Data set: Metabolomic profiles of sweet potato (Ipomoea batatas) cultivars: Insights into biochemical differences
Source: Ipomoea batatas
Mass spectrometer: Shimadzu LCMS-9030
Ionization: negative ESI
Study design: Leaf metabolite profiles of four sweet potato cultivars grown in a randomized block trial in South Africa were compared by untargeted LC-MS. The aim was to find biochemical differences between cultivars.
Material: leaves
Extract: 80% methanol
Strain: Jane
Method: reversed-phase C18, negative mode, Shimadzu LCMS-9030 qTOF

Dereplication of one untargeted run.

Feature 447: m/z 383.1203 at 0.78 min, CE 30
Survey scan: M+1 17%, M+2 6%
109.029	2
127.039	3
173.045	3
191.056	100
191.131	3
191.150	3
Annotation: Ion formula C14H23O12-; adduct and structure open.
Peak formulas, by exact mass: 191.056 C7H11O6-

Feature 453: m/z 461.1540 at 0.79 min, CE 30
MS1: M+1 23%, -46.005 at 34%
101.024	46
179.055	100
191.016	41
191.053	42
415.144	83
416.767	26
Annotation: Ion formula C16H29O15-; adduct and structure open.
Peak formulas, by exact mass: 101.024 C4H5O3- | 179.055 C6H11O6- | 415.144 C15H27O13- (loss of CH2O2)

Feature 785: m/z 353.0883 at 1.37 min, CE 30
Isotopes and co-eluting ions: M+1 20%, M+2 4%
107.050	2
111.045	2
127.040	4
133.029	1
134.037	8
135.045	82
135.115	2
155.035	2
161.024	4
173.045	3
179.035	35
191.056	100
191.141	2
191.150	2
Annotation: Neutral formula C16H18O9 ([M-H]-); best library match Chlorogenic Acid, SMILES OC1CC(O)(C(=O)O)CC(OC(=O)C=Cc2ccc(O)c(O)c2)C1O. Belongs to Organic oxygen compounds / Organooxygen compounds.
Peak formulas, by exact mass: 107.050 C7H7O- | 111.045 C6H7O2- | 127.040 C6H7O3- | 133.029 C8H5O2- | 135.045 C8H7O2- | 155.035 C7H7O4- | 161.024 C9H5O3- | 173.045 C7H9O5- | 179.035 C9H7O4- caffeate | 191.056 C7H11O6- quinate

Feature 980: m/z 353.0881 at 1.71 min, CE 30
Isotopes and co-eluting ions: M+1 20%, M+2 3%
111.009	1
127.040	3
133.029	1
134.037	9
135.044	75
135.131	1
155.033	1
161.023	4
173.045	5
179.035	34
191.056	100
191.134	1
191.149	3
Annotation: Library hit: Chlorogenic Acid; C16H18O9; [M-H]-; O=C(C=Cc1ccc(O)c(O)c1)OC1CC(O)(C(=O)O)CC(O)C1O. Compound class: Organooxygen compounds.
Peak formulas, by exact mass: 127.040 C6H7O3- | 133.029 C8H5O2- | 135.044 C8H7O2- | 161.023 C9H5O3- | 173.045 C7H9O5- | 179.035 C9H7O4- caffeate | 191.056 C7H11O6- quinate

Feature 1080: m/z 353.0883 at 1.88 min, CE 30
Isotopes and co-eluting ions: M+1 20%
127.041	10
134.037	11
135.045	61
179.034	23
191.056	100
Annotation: Level 2: Chlorogenic Acid | C16H18O9 | [M-H]- | O=C(C=Cc1ccc(O)c(O)c1)OC1CC(O)(C(=O)O)CC(O)C1O. Belongs to Organooxygen compounds.
Peak formulas, by exact mass: 127.041 C6H7O3- | 134.037 C8H6O2-• | 135.045 C8H7O2- | 179.034 C9H7O4- caffeate | 191.056 C7H11O6- quinate

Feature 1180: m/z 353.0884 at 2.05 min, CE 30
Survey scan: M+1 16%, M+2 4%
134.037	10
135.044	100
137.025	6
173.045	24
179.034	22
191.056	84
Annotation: Ion formula C16H17O9-; adduct and structure open. Likely class: Cinnamic acids and derivatives.
Peak formulas, by exact mass: 134.037 C8H6O2-• | 135.044 C8H7O2- | 137.025 C7H5O3- | 173.045 C7H9O5- | 179.034 C9H7O4- | 191.056 C7H11O6-

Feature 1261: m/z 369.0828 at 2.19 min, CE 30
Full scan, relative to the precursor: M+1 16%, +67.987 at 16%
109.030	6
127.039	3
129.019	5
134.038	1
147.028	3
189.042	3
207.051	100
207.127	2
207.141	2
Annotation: Ion C16H17O10-, likely [M-H]- of C16H18O10; structure open.
Peak formulas, by exact mass: 109.030 C6H5O2- | 129.019 C5H5O4- | 207.051 C7H11O7-
Ranked candidates for C16H18O10 [M-H]-: O=C(C=Cc1ccc(O)c(O)c1)OC1CC(O)(C(=O)O)C(O)C(O)C1O, p=13% | O=C(C=Cc1ccc(O)c(O)c1)OC1C(O)C(O)CC(O)(C(=O)O)C1O (in silico), p=6% | something else, p=81%

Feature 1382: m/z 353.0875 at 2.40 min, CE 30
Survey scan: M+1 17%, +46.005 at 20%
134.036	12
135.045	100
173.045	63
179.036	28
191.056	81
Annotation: Ion formula C16H17O9-; adduct and structure open. Likely class: Cinnamic acids and derivatives.
Peak formulas, by exact mass: 134.036 C8H6O2-• | 135.045 C8H7O2- | 173.045 C7H9O5- | 179.036 C9H7O4- | 191.056 C7H11O6-

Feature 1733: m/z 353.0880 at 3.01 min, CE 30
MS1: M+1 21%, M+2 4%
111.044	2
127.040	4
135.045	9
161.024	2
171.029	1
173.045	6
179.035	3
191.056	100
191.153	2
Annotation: Level 2: Chlorogenic Acid | C16H18O9 | [M-H]- | O=C(C=Cc1ccc(O)c(O)c1)OC1CC(O)(C(=O)O)CC(O)C1O Could also be 1-Caffeoylquinic acid (O=C(C=Cc1ccc(O)c(O)c1)OC1(C(=O)O)CC(O)C(O)C(O)C1). Class: Organooxygen compounds.
Peak formulas, by exact mass: 111.044 C6H7O2- | 127.040 C6H7O3- | 135.045 C8H7O2- | 161.024 C9H5O3- | 171.029 C7H7O5- | 173.045 C7H9O5- | 191.056 C7H11O6-

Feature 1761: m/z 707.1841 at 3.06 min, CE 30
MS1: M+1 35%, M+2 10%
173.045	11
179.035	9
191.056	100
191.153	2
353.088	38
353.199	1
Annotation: Ion formula C32H35O18-; adduct and structure open. Likely class: Organooxygen compounds.
Peak formulas, by exact mass: 173.045 C7H9O5- | 179.035 C9H7O4- | 191.056 C7H11O6- | 353.088 C16H17O9-

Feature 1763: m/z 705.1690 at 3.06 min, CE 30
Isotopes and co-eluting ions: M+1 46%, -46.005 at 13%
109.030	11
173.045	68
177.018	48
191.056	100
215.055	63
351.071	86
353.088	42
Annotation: Ion formula C32H33O18-; adduct and structure open. Likely class: Organooxygen compounds.
Peak formulas, by exact mass: 109.030 C6H5O2- | 173.045 C7H9O5- | 191.056 C7H11O6- | 215.055 C9H11O6- | 351.071 C16H15O9- | 353.088 C16H17O9-

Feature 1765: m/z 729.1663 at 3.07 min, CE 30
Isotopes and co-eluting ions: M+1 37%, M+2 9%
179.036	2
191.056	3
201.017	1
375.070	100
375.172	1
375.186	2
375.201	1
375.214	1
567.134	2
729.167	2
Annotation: Ion formula C32H34NaO18-; adduct and structure open. Another ion of the same compound would help confirm this.

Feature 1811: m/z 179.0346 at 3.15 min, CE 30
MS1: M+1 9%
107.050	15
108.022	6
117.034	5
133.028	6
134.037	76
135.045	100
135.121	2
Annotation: Ion formula C9H7O4-; adduct and structure open.
Peak formulas, by exact mass: 107.050 C7H7O- (loss of C2O3) | 117.034 C8H5O- (loss of CH2O3) | 134.037 C8H6O2-• | 135.045 C8H7O2- (loss of CO2)

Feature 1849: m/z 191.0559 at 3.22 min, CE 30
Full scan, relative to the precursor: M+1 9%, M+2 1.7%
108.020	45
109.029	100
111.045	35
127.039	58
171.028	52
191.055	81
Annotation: Ion formula C7H11O6-; adduct and structure open. May be an in-source fragment.
Peak formulas, by exact mass: 109.029 C6H5O2- (loss of CH6O4) | 111.045 C6H7O2- (loss of CH4O4) | 127.039 C6H7O3- (loss of CH2O2 + H2O) | 191.055 C7H11O6- (precursor)

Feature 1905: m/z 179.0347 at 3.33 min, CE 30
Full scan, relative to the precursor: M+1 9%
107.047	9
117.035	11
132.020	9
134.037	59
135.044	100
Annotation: Ion formula C9H7O4-; adduct and structure open.
Peak formulas, by exact mass: 117.035 C8H5O- (loss of CH2O3) | 134.037 C8H6O2-• | 135.044 C8H7O2- (loss of CO2)

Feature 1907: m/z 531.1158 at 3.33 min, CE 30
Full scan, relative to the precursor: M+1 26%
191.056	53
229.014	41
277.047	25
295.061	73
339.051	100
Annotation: Ion C25H23O13-, likely [M-H]- of C25H24O13; structure open.
Peak formulas, by exact mass: 191.056 C7H11O6- | 295.061 C17H11O5- | 339.051 C18H11O7-
Ranked candidates for C25H24O13 [M-H]-: O=C(O)CC1OCC(O)C(O)C1OC(=O)C1=Cc2cc(O)c(O)cc2C(c2ccc(O)c(O)c2)C1C(=O)O, p=50% | something else, p=50%

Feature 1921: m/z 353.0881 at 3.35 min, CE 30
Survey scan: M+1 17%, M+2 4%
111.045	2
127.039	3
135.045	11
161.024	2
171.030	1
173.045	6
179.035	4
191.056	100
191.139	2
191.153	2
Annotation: Level 2: Chlorogenic Acid | C16H18O9 | [M-H]- | O=C(C=Cc1ccc(O)c(O)c1)OC1CC(O)(C(=O)O)CC(O)C1O Alternative with the same formula: 1-Caffeoylquinic acid (O=C(C=Cc1ccc(O)c(O)c1)OC1(C(=O)O)CC(O)C(O)C(O)C1). Class: Organic oxygen compounds / Organooxygen compounds.
Peak formulas, by exact mass: 111.045 C6H7O2- | 127.039 C6H7O3- | 135.045 C8H7O2- | 161.024 C9H5O3- | 171.030 C7H7O5- | 173.045 C7H9O5- | 191.056 C7H11O6-

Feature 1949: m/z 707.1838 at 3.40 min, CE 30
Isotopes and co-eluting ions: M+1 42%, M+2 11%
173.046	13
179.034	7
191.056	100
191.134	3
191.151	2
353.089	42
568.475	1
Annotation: Ion formula C32H35O18-; adduct and structure open.
Peak formulas, by exact mass: 173.046 C7H9O5- | 179.034 C9H7O4- | 191.056 C7H11O6- | 353.089 C16H17O9-

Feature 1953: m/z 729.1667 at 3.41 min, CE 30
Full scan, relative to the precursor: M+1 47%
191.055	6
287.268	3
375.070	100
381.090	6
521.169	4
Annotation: Ion formula C32H34NaO18-; adduct and structure open. Another ion of the same compound would help confirm this.
Peak formulas, by exact mass: 191.055 C7H11O6- | 521.169 C25H29O12-

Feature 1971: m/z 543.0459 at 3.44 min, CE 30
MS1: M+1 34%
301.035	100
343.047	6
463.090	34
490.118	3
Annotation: Ion C21H19O15S-, likely [M-H]- of C21H20O15S; structure open. Likely class: Flavonoids.
Peak formulas, by exact mass: 301.035 C15H9O7- | 463.090 C21H19O12- (loss of SO3)
